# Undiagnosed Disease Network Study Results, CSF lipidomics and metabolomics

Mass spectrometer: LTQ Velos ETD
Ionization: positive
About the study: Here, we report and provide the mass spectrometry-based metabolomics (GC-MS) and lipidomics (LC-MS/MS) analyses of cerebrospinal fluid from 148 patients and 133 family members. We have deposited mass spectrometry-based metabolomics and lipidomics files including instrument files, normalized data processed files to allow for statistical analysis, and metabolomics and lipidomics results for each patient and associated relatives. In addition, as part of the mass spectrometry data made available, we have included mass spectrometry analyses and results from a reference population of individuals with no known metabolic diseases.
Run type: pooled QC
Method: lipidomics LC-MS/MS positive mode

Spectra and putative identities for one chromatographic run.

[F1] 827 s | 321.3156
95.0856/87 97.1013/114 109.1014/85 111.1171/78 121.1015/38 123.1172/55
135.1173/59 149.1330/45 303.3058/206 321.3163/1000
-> Level 3: related to the [M+H-H2O]+ ion of Lactobacillic acid, CCCCCCC1CC1CCCCCCCCCC(=O)O, with +C3H6 (+42.0470 Da). (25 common, 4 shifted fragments) Ion formula C22H41O+.
Fragment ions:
  95.0856 = C7H11+
  97.1013 = C7H13+
  109.1014 = C8H13+
  111.1171 = C8H15+
  121.1015 = C9H13+
  123.1172 = C9H15+ (loss of C13H26O)
  135.1173 = C10H15+ (loss of C12H26O)
  149.1330 = C11H17+ (loss of C11H24O)
  303.3058 = C22H39+ (loss of H2O)
  321.3163 = C22H41O+ precursor

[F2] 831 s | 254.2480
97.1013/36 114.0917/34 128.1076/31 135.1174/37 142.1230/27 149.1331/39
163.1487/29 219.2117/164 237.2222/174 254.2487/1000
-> C16H32NO+; most likely C16H31NO as [M+H]+. No structure assigned.
Fragment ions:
  97.1013 = C7H13+ (loss of C9H19NO)
  114.0917 = C6H12NO+ (loss of C10H20)
  128.1076 = C7H14NO+ (loss of C9H18)
  135.1174 = C10H15+ (loss of C6H17NO)
  142.1230 = C8H16NO+ (loss of C8H16)
  219.2117 = C16H27+ (loss of H2O + NH3)
  237.2222 = C16H29O+ (loss of NH3)
  254.2487 = C16H32NO+ precursor

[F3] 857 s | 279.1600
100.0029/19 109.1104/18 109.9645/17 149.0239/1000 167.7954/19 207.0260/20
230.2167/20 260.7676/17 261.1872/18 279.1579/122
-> C16H23O4+; most likely C16H22O4 as [M+H]+. No structure assigned. Class: Benzene and substituted derivatives.
Fragment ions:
  149.0239 = C8H5O3+ (loss of C8H18O)
  279.1579 = C16H23O4+ precursor
Ranked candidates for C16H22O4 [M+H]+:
  0.30 Diisobutyl phthalate, CC(C)COC(=O)c1ccccc1C(=O)OCC(C)C
  0.07 Dibutyl phthalate, CCCCOC(=O)c1ccccc1C(=O)OCCCC
  0.06 Octyl hydrogen phthalate, CCCCCCCCOC(=O)c1ccccc1C(=O)O
  0.57 none of these

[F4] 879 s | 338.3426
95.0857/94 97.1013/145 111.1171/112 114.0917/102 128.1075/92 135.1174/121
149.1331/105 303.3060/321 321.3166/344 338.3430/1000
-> [M+H]+ of FA 22:1 amide, C22H43NO; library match, given at the level the spectrum supports. Double-bond position and branching are not determined.
Fragment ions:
  97.1013 = C7H13+
  111.1171 = C8H15+
  114.0917 = C6H12NO+
  128.1075 = C7H14NO+
  135.1174 = C10H15+
  149.1331 = C11H17+ (loss of C11H27NO)
  303.3060 = C22H39+ (loss of H2O + NH3)
  321.3166 = C22H41O+ (loss of NH3)
  338.3430 = C22H44NO+ precursor

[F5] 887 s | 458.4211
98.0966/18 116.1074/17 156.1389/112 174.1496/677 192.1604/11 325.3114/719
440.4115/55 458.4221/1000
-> C27H56NO4+; most likely C27H55NO4 as [M+H]+. No structure assigned.
Fragment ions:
  156.1389 = C9H18NO+
  174.1496 = C9H20NO2+
  325.3114 = C21H41O2+ (loss of C6H15NO2)
  440.4115 = C27H54NO3+ (loss of H2O)
  458.4221 = C27H56NO4+ precursor
Ranked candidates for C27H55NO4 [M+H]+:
  0.10 CCCCCCCCCCCCCCCCCC(=O)OC(C)CN(CC(C)O)CC(C)O (in silico)
  0.90 none of these

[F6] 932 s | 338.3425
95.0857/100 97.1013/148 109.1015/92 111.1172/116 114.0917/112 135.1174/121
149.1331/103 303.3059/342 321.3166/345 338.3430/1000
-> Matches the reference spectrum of FA 22:1 amide: C22H43NO, ion [M+H]+.
Fragment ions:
  97.1013 = C7H13+
  109.1015 = C8H13+
  111.1172 = C8H15+
  114.0917 = C6H12NO+
  135.1174 = C10H15+
  149.1331 = C11H17+ (loss of C11H27NO)
  303.3059 = C22H39+ (loss of H2O + NH3)
  321.3166 = C22H41O+ (loss of NH3)
  338.3430 = C22H44NO+ precursor

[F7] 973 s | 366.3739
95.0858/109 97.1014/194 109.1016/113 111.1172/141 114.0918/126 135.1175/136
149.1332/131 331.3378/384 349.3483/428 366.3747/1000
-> C24H48NO+; most likely C24H47NO as [M+H]+. No structure assigned.
Fragment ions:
  95.0858 = C7H11+
  97.1014 = C7H13+
  109.1016 = C8H13+
  111.1172 = C8H15+
  114.0918 = C6H12NO+
  135.1175 = C10H15+
  149.1332 = C11H17+
  331.3378 = C24H43+ (loss of H2O + NH3)
  349.3483 = C24H45O+ (loss of NH3)
  366.3747 = C24H48NO+ precursor

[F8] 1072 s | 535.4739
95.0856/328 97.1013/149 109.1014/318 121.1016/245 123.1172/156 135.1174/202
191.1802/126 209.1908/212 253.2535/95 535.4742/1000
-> Ion formula C34H63O4+; adduct and structure open.
Fragment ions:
  95.0856 = C7H11+
  97.1013 = C7H13+
  109.1014 = C8H13+
  121.1016 = C9H13+
  123.1172 = C9H15+
  135.1174 = C10H15+
  191.1802 = C14H23+
  209.1908 = C14H25O+
  253.2535 = C17H33O+
  535.4742 = C34H63O4+ precursor

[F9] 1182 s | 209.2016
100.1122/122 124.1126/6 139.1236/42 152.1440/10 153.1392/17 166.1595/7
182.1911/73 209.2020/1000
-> C13H25N2+; most likely C13H24N2 as [M+H]+. No structure assigned.
Fragment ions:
  100.1122 = C6H14N+ (loss of C7H11N)
  124.1126 = C8H14N+ (loss of C5H11N)
  139.1236 = C8H15N2+ (loss of C5H10)
  152.1440 = C10H18N+ (loss of C3H7N)
  153.1392 = C9H17N2+ (loss of C4H8)
  166.1595 = C11H20N+ (loss of C2H5N)
  182.1911 = C12H24N+ (loss of HCN)
  209.2020 = C13H25N2+ precursor

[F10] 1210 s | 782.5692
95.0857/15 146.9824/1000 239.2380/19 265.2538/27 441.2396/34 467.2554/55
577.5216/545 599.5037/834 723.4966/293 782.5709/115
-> [M+Na]+ of PC 34:1, C42H82NO8P.
Fragment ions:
  146.9824 = C2H5NaO4P+
  467.2554 = C23H41NaO6P+
  577.5216 = C37H69O4+
  723.4966 = C39H73NaO8P+ (loss of C3H9N)
  782.5709 = C42H82NNaO8P+ precursor

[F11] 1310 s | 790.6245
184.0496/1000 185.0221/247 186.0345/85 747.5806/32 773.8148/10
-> Unknown.

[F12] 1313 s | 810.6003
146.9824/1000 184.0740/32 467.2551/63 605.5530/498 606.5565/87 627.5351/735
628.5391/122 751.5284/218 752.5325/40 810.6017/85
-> Ion formula C44H86NNaO8P+; adduct and structure open.
Fragment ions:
  146.9824 = C2H5NaO4P+
  467.2551 = C23H41NaO6P+
  605.5530 = C39H73O4+
  751.5284 = C41H77NaO8P+ (loss of C3H9N)
  810.6017 = C44H86NNaO8P+ precursor

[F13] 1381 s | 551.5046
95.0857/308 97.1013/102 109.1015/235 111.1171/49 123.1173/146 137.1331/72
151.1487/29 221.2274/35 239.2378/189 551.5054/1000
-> Ion formula C35H67O4+; adduct and structure open.
Fragment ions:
  95.0857 = C7H11+
  97.1013 = C7H13+
  109.1015 = C8H13+
  111.1171 = C8H15+
  123.1173 = C9H15+
  137.1331 = C10H17+
  151.1487 = C11H19+
  221.2274 = C16H29+
  239.2378 = C16H31O+
  551.5054 = C35H67O4+ precursor

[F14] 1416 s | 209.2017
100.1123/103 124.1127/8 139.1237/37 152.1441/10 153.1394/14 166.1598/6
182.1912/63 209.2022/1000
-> C13H25N2+; most likely C13H24N2 as [M+H]+. No structure assigned.
Fragment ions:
  100.1123 = C6H14N+ (loss of C7H11N)
  124.1127 = C8H14N+ (loss of C5H11N)
  139.1237 = C8H15N2+ (loss of C5H10)
  152.1441 = C10H18N+ (loss of C3H7N)
  153.1394 = C9H17N2+ (loss of C4H8)
  166.1598 = C11H20N+ (loss of C2H5N)
  182.1912 = C12H24N+ (loss of HCN)
  209.2022 = C13H25N2+ precursor

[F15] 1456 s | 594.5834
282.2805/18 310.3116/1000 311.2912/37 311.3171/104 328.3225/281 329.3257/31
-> C38H76NO3+; most likely C38H75NO3 as [M+H]+. No structure assigned.
Fragment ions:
  310.3116 = C20H40NO+
  328.3225 = C20H42NO2+
Ranked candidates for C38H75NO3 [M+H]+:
  0.18 2-(octadecanoylamino)ethyl octadecanoate, CCCCCCCCCCCCCCCCCC(=O)NCCOC(=O)CCCCCCCCCCCCCCCCC
  0.03 N-(2-hydroxyethyl)-N-octadecanoyloctadecanamide, CCCCCCCCCCCCCCCCCC(=O)N(CCO)C(=O)CCCCCCCCCCCCCCCCC
  0.79 none of these

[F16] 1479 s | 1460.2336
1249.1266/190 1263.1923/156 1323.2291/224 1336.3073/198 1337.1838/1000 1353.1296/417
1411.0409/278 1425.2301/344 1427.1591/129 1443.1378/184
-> Not annotated.

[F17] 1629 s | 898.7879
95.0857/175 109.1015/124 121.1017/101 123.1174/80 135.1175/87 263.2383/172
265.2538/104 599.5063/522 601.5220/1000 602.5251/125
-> triacylglycerol; TG 54:5; C57H100O6; [M+NH4]+. Sum composition; the individual chains are not resolved.
Fragment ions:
  95.0857 = C7H11+
  109.1015 = C8H13+
  121.1017 = C9H13+
  123.1174 = C9H15+
  135.1175 = C10H15+
  263.2383 = C18H31O+
  265.2538 = C18H33O+
  599.5063 = C39H67O4+
  601.5220 = C39H69O4+

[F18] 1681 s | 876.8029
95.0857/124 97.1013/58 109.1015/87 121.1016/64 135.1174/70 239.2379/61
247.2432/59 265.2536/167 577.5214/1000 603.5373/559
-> triacylglycerol; TG 52:2; C55H102O6; [M+NH4]+.
Fragment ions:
  95.0857 = C7H11+
  97.1013 = C7H13+
  109.1015 = C8H13+
  121.1016 = C9H13+
  135.1174 = C10H15+
  239.2379 = C16H31O+
  247.2432 = C18H31+
  265.2536 = C18H33O+
  577.5214 = C37H69O4+
  603.5373 = C39H71O4+

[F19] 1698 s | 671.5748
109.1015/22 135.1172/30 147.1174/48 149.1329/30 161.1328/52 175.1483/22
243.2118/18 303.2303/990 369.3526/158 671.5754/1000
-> [M+Na]+ of C45H76O2. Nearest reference: CE 18:2; the fit is partial. The chain is known only by its carbons and double bonds.
Fragment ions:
  161.1328 = C12H17+
  303.2303 = C18H32NaO2+
  369.3526 = C27H45+
  671.5754 = C45H76NaO2+ precursor

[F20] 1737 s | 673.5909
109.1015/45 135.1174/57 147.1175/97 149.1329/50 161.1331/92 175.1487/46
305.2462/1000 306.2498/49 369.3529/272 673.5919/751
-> C45H78NaO2+; most likely C45H78O2 as [M+Na]+. No structure assigned.
Fragment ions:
  109.1015 = C8H13+
  135.1174 = C10H15+
  147.1175 = C11H15+
  149.1329 = C11H17+
  161.1331 = C12H17+
  175.1487 = C13H19+
  305.2462 = C18H34NaO2+
  369.3529 = C27H45+
  673.5919 = C45H78NaO2+ precursor
